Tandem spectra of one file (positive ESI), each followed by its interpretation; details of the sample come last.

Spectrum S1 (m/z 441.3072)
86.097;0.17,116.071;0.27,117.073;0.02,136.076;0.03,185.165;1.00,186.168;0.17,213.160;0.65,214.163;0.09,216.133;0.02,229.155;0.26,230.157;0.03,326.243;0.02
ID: C22H41N4O5+; most likely C22H40N4O5 as [M+H]+. No structure assigned. Observed at 5.0 min.

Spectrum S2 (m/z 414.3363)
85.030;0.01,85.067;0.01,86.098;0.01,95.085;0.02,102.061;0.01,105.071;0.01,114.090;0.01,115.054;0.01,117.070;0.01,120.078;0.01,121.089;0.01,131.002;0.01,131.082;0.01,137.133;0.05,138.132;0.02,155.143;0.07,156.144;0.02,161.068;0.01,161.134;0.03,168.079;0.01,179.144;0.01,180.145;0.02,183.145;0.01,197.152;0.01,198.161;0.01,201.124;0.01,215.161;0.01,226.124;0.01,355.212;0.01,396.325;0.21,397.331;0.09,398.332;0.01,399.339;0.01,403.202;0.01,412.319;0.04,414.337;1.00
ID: C27H44NO2+; most likely C27H43NO2 as [M+H]+. No structure assigned. Observed at 5.1 min.
Possible structures for C27H43NO2 [M+H]+ (probability): Rubijervine, CC1CCC2C(C)C3C(CC4C5CC=C6CC(O)CCC6(C)C5CC(O)C43C)N2C1 0.41 | CC1CCC2N(C1)CC1C3CC4C(CC=C5CC(O)CCC54C)C3CCC1C2(C)O 0.07 | CC1C2CCC3C(CC4C3CC=C3CC(O)CCC34C)C2CN2CC(C)(O)CCC12 (in silico) 0.04 | none of these 0.48

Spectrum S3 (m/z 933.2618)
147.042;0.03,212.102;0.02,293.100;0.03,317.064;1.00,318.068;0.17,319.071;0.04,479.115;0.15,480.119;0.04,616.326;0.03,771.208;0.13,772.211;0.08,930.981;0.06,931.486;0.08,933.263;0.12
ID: Level 2: Petunidin-3-coumaroyl rutinoside-5-glucoside | C43H49O23 | [M]+ | COc1cc(-c2[o+]c3cc(O)cc(OC4OC(CO)C(O)C(O)C4O)c3cc2OC2OC(COC3OC(C)C(OC(=O)C=Cc4ccc(O)cc4)C(O)C3O)C(O)C(O)C2O)cc(O)c1O Isomers are not excluded. Compound class: Phenylpropanoids and polyketides > Flavonoids. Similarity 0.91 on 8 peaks. Observed at 5.1 min.

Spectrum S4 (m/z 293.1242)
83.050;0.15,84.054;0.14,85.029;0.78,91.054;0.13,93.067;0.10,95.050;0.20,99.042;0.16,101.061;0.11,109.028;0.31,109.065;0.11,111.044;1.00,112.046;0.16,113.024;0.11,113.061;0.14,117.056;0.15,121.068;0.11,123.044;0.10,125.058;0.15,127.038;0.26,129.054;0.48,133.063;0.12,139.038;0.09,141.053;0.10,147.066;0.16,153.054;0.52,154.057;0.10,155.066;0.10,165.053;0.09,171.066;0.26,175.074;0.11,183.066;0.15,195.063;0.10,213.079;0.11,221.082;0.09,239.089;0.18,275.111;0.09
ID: The ion is C12H21O8+. Observed at 5.6 min.

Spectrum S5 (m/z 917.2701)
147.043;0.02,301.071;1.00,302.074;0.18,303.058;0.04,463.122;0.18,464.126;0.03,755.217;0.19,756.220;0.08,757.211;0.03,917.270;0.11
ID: C43H49O22, [M]+, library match (level 2). SMILES COc1cc(-c2[o+]c3cccc(OC4OC(CO)C(O)C(O)C4O)c3cc2OC2OC(COC3OC(C)C(OC(=O)C=Cc4ccc(O)cc4)C(O)C3O)C(O)C(O)C2O)cc(O)c1O Regioisomers cannot be ruled out by MS2. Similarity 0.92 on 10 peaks. Observed at 4.9 min.

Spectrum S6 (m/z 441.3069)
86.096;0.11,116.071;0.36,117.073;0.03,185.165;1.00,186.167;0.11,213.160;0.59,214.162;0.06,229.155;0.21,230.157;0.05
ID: Main product ions: 229.155 C11H21N2O3+, 213.160 C11H21N2O2+, 185.165 C10H21N2O+, 116.071 C5H10NO2+, 86.096 C5H12N+. C22H41N4O5+; most likely C22H40N4O5 as [M+H]+. No structure assigned. Observed at 5.0 min.

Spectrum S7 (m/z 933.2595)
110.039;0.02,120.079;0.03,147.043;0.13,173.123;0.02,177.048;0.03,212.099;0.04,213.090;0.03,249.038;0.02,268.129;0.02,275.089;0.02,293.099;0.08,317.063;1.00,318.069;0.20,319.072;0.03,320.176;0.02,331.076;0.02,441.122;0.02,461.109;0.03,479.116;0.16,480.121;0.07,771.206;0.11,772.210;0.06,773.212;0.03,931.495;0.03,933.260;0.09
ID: C43H49O23, [M]+: Petunidin-3-coumaroyl rutinoside-5-glucoside or an isomer (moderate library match). COc1cc(-c2[o+]c3cc(O)cc(OC4OC(CO)C(O)C(O)C4O)c3cc2OC2OC(COC3OC(C)C(OC(=O)C=Cc4ccc(O)cc4)C(O)C3O)C(O)C(O)C2O)cc(O)c1O. Belongs to Phenylpropanoids and polyketides > Flavonoids. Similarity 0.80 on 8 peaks. Observed at 5.3 min.

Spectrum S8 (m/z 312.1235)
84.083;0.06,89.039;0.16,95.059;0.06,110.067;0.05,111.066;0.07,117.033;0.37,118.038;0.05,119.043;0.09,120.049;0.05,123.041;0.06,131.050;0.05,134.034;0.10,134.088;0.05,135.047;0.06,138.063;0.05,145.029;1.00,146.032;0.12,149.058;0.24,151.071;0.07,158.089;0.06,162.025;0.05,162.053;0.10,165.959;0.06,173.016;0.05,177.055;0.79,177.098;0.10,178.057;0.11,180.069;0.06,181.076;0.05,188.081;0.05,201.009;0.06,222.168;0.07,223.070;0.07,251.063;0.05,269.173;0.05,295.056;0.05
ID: Main product ions: 177.055 C10H9O3+, 145.029 C9H5O2+, 117.033 C8H5O+, 89.039 C7H5+. The ion is C18H18NO4+. Likely class: Cinnamic acids and derivatives. Observed at 5.0 min.

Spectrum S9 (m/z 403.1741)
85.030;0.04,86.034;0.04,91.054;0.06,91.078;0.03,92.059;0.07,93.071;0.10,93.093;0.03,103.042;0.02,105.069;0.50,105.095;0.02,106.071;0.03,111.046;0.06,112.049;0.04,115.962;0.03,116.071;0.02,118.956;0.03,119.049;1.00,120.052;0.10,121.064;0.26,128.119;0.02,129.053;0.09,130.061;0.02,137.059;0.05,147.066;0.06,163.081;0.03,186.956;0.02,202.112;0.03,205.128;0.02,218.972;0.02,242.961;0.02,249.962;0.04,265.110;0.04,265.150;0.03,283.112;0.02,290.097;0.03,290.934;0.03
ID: Main product ions: 119.049 C8H7O+, 105.069 C8H9+. C22H27O7+; most likely C22H26O7 as [M+H]+. No structure assigned. Likely class: Benzene and substituted derivatives. Observed at 7.2 min.
Possible structures for C22H26O7 [M+H]+ (probability): Cc1ccc(C2OC3COC(c4ccc(CO)cc4)OC3C(C(O)CO)O2)cc1 (in silico) 0.06 | Cc1ccc(C2OCC3OC(c4ccc(CO)cc4)OC(C(O)CO)C3O2)cc1 (in silico) 0.04 | Cc1ccc(C(=O)OCC(O)C(O)C(O)C2COC(c3ccc(C)cc3)O2)cc1 (in silico) 0.04 | none of these 0.86

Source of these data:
Species: Solanum tuberosum
MS platform: maXis Impact
Method: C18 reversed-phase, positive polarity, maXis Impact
Material: potato tuber
Strain: Purple Majesty
Flesh color: Purple
Treatment: Microwaved
Dataset: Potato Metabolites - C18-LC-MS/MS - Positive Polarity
